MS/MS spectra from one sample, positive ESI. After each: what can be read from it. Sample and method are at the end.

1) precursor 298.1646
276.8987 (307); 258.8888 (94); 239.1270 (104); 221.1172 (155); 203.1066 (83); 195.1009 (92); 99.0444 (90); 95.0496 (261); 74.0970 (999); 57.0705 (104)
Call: Ion formula C15H24NO5+; adduct and structure open. RT = 2.8 min.
Fragment ions: 221.1172: C13H17O3+ (C2H7NO2 lost); 203.1066: C13H15O2+ (C2H9NO3 lost); 99.0444: C5H7O2+; 95.0496: C6H7O+; 57.0705: C4H9+

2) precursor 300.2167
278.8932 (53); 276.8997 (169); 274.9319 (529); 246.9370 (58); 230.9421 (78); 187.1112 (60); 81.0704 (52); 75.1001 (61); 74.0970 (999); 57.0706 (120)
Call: Ion formula C16H30NO4+; adduct and structure open. RT = 2.6 min.
Fragment ions: 81.0704: C6H9+; 57.0706: C4H9+

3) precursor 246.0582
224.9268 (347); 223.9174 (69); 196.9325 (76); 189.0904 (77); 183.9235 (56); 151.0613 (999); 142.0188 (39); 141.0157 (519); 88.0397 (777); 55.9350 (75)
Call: No confident match or formula. RT = 2.8 min

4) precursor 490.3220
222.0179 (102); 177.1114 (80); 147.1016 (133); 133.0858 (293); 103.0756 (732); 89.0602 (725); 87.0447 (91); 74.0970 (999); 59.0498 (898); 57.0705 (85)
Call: Ion formula C21H48NO11+; adduct and structure open. Class: Organooxygen compounds. RT = 2.4 min.
Fragment ions: 147.1016: C7H15O3+; 133.0858: C6H13O3+; 103.0756: C5H11O2+; 89.0602: C4H9O2+; 87.0447: C4H7O2+; 59.0498: C3H7O+; 57.0705: C4H9+

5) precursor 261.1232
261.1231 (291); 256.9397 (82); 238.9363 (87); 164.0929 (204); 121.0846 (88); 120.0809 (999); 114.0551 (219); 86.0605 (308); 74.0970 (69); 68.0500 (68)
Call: C14H17N2O3+; most likely C14H16N2O3 as [M+H]+. No structure assigned. Class: Carboxylic acids and derivatives. RT = 1.9 min.
Fragment ions: 261.1231: C14H17N2O3+ precursor; 120.0809: C8H10N+; 114.0551: C5H8NO2+; 86.0605: C4H8NO+; 74.0970: C4H12N+; 68.0500: C4H6N+
Chance of each structure for C14H16N2O3 [M+H]+: cyclo(Phe-4-Hyp), O=C1C(Cc2ccccc2)N=C(O)C2CC(O)CN12, p=30%; cyclo(-L-Phe-D-6-Hyp), O=C1C(Cc2ccccc2)N=C(O)C2(O)CCCN12, p=29%; something else, p=41%

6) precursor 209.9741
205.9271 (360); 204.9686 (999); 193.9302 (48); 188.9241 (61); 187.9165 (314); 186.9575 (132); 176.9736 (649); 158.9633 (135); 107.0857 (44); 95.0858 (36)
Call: No annotation. RT = 3.0 min

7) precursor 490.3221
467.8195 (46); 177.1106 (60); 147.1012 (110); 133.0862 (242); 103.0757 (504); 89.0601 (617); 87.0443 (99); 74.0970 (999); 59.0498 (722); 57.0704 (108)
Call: Ion formula C21H48NO11+; adduct and structure open. Class: Organooxygen compounds. RT = 2.3 min.
Fragment ions: 147.1012: C7H15O3+; 133.0862: C6H13O3+; 103.0757: C5H11O2+; 89.0601: C4H9O2+; 87.0443: C4H7O2+; 59.0498: C3H7O+; 57.0704: C4H9+

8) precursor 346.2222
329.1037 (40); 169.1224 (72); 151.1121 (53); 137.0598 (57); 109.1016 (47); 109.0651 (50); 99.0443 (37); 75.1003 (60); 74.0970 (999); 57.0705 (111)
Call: Ion formula C17H32NO6+; adduct and structure open. RT = 2.4 min.
Fragment ions: 169.1224: C10H17O2+; 151.1121: C10H15O+; 137.0598: C8H9O2+; 109.1016: C8H13+; 109.0651: C7H9O+; 57.0705: C4H9+

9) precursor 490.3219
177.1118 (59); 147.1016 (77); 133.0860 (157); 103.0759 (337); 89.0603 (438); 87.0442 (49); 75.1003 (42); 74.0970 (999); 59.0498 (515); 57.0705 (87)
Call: Ion formula C21H48NO11+; adduct and structure open. Class: Organooxygen compounds. RT = 2.8 min.
Fragment ions: 177.1118: C8H17O4+; 147.1016: C7H15O3+; 133.0860: C6H13O3+; 103.0759: C5H11O2+; 89.0603: C4H9O2+; 87.0442: C4H7O2+; 59.0498: C3H7O+; 57.0705: C4H9+

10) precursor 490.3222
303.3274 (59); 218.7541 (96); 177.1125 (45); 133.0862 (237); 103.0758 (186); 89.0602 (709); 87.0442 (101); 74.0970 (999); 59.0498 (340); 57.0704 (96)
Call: Ion formula C21H48NO11+; adduct and structure open. Class: Organooxygen compounds. RT = 2.7 min.
Fragment ions: 177.1125: C8H17O4+; 133.0862: C6H13O3+; 103.0758: C5H11O2+; 89.0602: C4H9O2+; 87.0442: C4H7O2+; 59.0498: C3H7O+; 57.0704: C4H9+

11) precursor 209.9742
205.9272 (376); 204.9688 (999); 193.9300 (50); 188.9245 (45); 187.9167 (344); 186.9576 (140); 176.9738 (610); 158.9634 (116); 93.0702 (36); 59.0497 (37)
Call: No annotation. RT = 2.7 min

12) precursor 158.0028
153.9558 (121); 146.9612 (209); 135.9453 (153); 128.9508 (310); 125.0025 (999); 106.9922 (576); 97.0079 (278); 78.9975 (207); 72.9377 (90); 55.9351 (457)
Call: No annotation. RT = 2.8 min

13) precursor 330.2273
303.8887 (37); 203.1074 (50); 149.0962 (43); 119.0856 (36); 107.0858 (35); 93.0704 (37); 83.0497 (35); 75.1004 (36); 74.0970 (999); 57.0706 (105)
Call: Ion formula C17H32NO5+; adduct and structure open. RT = 3.4 min.
Fragment ions: 149.0962: C10H13O+; 57.0706: C4H9+

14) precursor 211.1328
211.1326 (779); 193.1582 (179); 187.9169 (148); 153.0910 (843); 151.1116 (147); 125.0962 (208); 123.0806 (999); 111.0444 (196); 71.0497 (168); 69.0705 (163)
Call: Ion formula C12H19O3+; adduct and structure open. RT = 4.5 min.
Fragment ions: 211.1326: C12H19O3+ precursor; 153.0910: C9H13O2+ (C3H6O lost); 151.1116: C10H15O+ (C2H4O2 lost); 125.0962: C8H13O+ (C4H6O2 lost); 123.0806: C8H11O+ (C4H8O2 lost); 111.0444: C6H7O2+; 71.0497: C4H7O+; 69.0705: C5H9+

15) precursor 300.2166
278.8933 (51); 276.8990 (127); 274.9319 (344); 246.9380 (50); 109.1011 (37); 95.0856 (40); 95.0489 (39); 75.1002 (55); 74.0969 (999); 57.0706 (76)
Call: Ion formula C16H30NO4+; adduct and structure open. RT = 3.1 min.
Fragment ions: 95.0856: C7H11+; 57.0706: C4H9+

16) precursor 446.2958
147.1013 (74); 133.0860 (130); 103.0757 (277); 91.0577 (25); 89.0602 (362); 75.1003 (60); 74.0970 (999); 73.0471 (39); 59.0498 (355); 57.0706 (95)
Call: Ion formula C19H44NO10+; adduct and structure open. Class: Organooxygen compounds. RT = 2.6 min.
Fragment ions: 147.1013: C7H15O3+; 133.0860: C6H13O3+; 103.0757: C5H11O2+; 89.0602: C4H9O2+; 59.0498: C3H7O+; 57.0706: C4H9+

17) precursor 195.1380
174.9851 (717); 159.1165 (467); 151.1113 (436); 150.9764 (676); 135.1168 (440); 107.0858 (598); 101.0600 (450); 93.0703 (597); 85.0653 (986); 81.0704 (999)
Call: Ion formula C12H19O2+; adduct and structure open. RT = 4.3 min.
Fragment ions: 159.1165: C12H15+ (2 H2O lost); 151.1113: C10H15O+ (C2H4O lost); 135.1168: C10H15+ (C2H4O2 lost); 107.0858: C8H11+ (C4H8O2 lost); 101.0600: C5H9O2+ (C7H10 lost); 93.0703: C7H9+; 85.0653: C5H9O+; 81.0704: C6H9+

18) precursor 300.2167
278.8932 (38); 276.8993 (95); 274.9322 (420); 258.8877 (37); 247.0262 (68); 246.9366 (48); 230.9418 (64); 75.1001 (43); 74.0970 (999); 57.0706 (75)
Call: Ion formula C16H30NO4+; adduct and structure open. RT = 2.4 min.
Fragment ions: 57.0706: C4H9+

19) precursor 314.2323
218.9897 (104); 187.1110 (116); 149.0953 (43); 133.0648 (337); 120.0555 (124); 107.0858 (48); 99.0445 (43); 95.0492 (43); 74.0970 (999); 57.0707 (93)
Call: Ion formula C17H32NO4+; adduct and structure open. RT = 3.4 min.
Fragment ions: 133.0648: C9H9O+; 107.0858: C8H11+; 99.0445: C5H7O2+; 95.0492: C6H7O+; 74.0970: C4H12N+; 57.0707: C4H9+

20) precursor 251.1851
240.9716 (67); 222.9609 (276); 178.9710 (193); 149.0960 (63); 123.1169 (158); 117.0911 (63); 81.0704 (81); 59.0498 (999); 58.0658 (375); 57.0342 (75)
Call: C12H27O5+; most likely C12H26O5 as [M+H]+. No structure assigned. Class: Organooxygen compounds. RT = 2.4 min.
Fragment ions: 149.0960: C10H13O+; 123.1169: C9H15+; 117.0911: C6H13O2+; 81.0704: C6H9+; 59.0498: C3H7O+; 57.0342: C3H5O+
Chance of each structure for C12H26O5 [M+H]+: Tetrapropylene glycol, CC(O)COC(C)COC(C)COC(C)CO, p=36%; something else, p=64%

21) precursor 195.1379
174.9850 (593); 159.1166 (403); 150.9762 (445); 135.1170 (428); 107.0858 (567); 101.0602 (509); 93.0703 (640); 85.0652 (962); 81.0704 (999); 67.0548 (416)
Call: Ion formula C12H19O2+; adduct and structure open. RT = 4.4 min.
Fragment ions: 159.1166: C12H15+ (2 H2O lost); 135.1170: C10H15+ (C2H4O2 lost); 107.0858: C8H11+ (C4H8O2 lost); 101.0602: C5H9O2+ (C7H10 lost); 93.0703: C7H9+; 85.0652: C5H9O+; 81.0704: C6H9+; 67.0548: C5H7+

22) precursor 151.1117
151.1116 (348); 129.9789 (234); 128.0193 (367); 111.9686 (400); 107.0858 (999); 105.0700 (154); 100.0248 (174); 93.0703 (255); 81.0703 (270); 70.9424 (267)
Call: Ion formula C10H15O+; adduct and structure open. RT = 3.7 min.
Fragment ions: 151.1116: C10H15O+ precursor; 107.0858: C8H11+ (C2H4O lost); 105.0700: C8H9+ (C2H6O lost); 93.0703: C7H9+ (C3H6O lost); 81.0703: C6H9+ (C4H6O lost)

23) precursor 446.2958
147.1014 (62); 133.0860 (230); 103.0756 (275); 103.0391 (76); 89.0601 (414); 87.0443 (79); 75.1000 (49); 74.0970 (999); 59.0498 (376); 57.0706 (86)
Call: Ion formula C19H44NO10+; adduct and structure open. Class: Organooxygen compounds. RT = 2.2 min.
Fragment ions: 147.1014: C7H15O3+; 133.0860: C6H13O3+; 103.0756: C5H11O2+; 103.0391: C4H7O3+; 89.0601: C4H9O2+; 87.0443: C4H7O2+; 59.0498: C3H7O+; 57.0706: C4H9+

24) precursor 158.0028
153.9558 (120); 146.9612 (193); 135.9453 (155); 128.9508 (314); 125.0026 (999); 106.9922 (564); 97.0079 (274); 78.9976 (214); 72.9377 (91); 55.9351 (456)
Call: No confident match or formula. RT = 3.3 min

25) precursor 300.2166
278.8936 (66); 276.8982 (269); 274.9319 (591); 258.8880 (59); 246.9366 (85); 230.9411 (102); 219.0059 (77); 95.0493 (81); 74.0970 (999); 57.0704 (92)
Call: Ion formula C16H30NO4+; adduct and structure open. RT = 2.9 min.
Fragment ions: 95.0493: C6H7O+; 57.0704: C4H9+

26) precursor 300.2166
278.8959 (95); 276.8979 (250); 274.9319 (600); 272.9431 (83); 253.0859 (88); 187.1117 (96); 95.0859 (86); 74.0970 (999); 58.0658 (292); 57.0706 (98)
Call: Ion formula C16H30NO4+; adduct and structure open. RT = 3.4 min.
Fragment ions: 187.1117: C13H15O+; 95.0859: C7H11+; 57.0706: C4H9+

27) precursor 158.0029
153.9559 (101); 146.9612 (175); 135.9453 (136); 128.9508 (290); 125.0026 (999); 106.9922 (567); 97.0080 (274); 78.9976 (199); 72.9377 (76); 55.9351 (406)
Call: Not annotated. RT = 4.0 min

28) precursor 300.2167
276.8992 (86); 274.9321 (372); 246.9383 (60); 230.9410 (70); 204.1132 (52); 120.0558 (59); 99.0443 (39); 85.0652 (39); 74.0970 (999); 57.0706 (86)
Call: Ion formula C16H30NO4+; adduct and structure open. RT = 2.2 min.
Fragment ions: 57.0706: C4H9+

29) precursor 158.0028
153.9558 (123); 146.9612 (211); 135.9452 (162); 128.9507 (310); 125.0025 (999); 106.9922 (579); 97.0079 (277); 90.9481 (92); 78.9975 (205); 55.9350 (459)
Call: No confident match or formula. RT = 2.2 min

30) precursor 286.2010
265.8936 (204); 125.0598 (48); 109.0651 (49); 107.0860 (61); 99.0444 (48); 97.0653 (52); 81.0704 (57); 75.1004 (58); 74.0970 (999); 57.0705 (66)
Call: Ion formula C15H28NO4+; adduct and structure open. RT = 1.9 min.
Fragment ions: 125.0598: C7H9O2+; 109.0651: C7H9O+; 107.0860: C8H11+; 99.0444: C5H7O2+; 97.0653: C6H9O+; 81.0704: C6H9+; 57.0705: C4H9+

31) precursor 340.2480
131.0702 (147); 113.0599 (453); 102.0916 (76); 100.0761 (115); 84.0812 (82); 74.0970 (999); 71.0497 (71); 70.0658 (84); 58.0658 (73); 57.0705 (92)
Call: Ion formula C19H34NO4+; adduct and structure open. RT = 4.4 min.
Fragment ions: 131.0702: C6H11O3+; 113.0599: C6H9O2+; 71.0497: C4H7O+; 57.0705: C4H9+

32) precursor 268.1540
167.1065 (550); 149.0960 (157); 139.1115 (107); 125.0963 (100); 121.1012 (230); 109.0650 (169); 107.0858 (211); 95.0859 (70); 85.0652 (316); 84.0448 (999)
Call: Ion formula C14H22NO4+; adduct and structure open. RT = 2.9 min.
Fragment ions: 167.1065: C10H15O2+; 149.0960: C10H13O+; 139.1115: C9H15O+; 125.0963: C8H13O+; 121.1012: C9H13+; 109.0650: C7H9O+; 107.0858: C8H11+; 95.0859: C7H11+; 85.0652: C5H9O+; 84.0448: C4H6NO+

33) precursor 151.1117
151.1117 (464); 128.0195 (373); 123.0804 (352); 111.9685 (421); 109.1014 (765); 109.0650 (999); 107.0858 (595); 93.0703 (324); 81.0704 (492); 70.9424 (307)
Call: Ion formula C10H15O+; adduct and structure open. RT = 2.8 min.
Fragment ions: 151.1117: C10H15O+ precursor; 123.0804: C8H11O+ (C2H4 lost); 109.1014: C8H13+ (C2H2O lost); 109.0650: C7H9O+ (C3H6 lost); 107.0858: C8H11+ (C2H4O lost); 93.0703: C7H9+ (C3H6O lost); 81.0704: C6H9+ (C4H6O lost)

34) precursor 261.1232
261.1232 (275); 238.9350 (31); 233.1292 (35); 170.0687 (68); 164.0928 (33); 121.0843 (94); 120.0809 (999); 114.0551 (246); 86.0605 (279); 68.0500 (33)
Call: [M+H]+ of C14H16N2O3. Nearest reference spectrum cyclo(Phe-4-Hyp), O=C1NC(Cc2ccccc2)C(=O)N2CC(O)CC12; the fit is partial, so an isomer is as likely. Alternative with the same formula: cyclo(-L-Phe-D-6-Hyp) (O=C1C(Cc2ccccc2)NC(=O)C2(O)CCCN12). (Organic acids and derivatives > Carboxylic acids and derivatives). RT = 2.0 min.
Fragment ions: 261.1232: C14H17N2O3+ precursor; 233.1292: C13H17N2O2+ (CO lost); 120.0809: C8H10N+; 114.0551: C5H8NO2+

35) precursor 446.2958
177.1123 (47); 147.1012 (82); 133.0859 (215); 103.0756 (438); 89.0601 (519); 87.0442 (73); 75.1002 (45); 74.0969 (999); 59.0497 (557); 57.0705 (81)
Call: Ion formula C19H44NO10+; adduct and structure open. Class: Organooxygen compounds. RT = 2.0 min.
Fragment ions: 177.1123: C8H17O4+; 147.1012: C7H15O3+; 133.0859: C6H13O3+; 103.0756: C5H11O2+; 89.0601: C4H9O2+; 87.0442: C4H7O2+; 59.0497: C3H7O+; 57.0705: C4H9+

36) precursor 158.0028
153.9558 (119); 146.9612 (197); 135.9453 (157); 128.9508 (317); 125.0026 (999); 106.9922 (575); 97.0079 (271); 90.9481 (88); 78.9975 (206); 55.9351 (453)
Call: Unknown. RT = 2.7 min

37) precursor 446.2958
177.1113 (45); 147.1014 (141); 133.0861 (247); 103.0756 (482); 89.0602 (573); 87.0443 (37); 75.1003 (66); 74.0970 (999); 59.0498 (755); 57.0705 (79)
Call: Ion formula C19H44NO10+; adduct and structure open. Class: Organooxygen compounds. RT = 2.7 min.
Fragment ions: 147.1014: C7H15O3+; 133.0861: C6H13O3+; 103.0756: C5H11O2+; 89.0602: C4H9O2+; 59.0498: C3H7O+; 57.0705: C4H9+

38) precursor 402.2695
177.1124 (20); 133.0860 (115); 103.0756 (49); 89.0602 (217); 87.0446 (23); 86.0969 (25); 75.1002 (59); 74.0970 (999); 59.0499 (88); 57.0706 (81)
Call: Ion formula C17H40NO9+; adduct and structure open. Class: Organooxygen compounds. RT = 2.3 min.
Fragment ions: 133.0860: C6H13O3+; 103.0756: C5H11O2+; 89.0602: C4H9O2+; 59.0499: C3H7O+; 57.0706: C4H9+

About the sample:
Source given for the study: environmental samples
Acquired on: Q Exactive HF
Preparation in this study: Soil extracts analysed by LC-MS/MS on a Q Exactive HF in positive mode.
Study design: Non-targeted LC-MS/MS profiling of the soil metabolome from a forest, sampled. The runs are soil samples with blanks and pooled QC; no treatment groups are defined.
Material: forest soil
Method: positive mode LC-MS/MS, Q Exactive HF
Setting: forest
Study: Tuebingen Forest Soil Meta-Metabolome
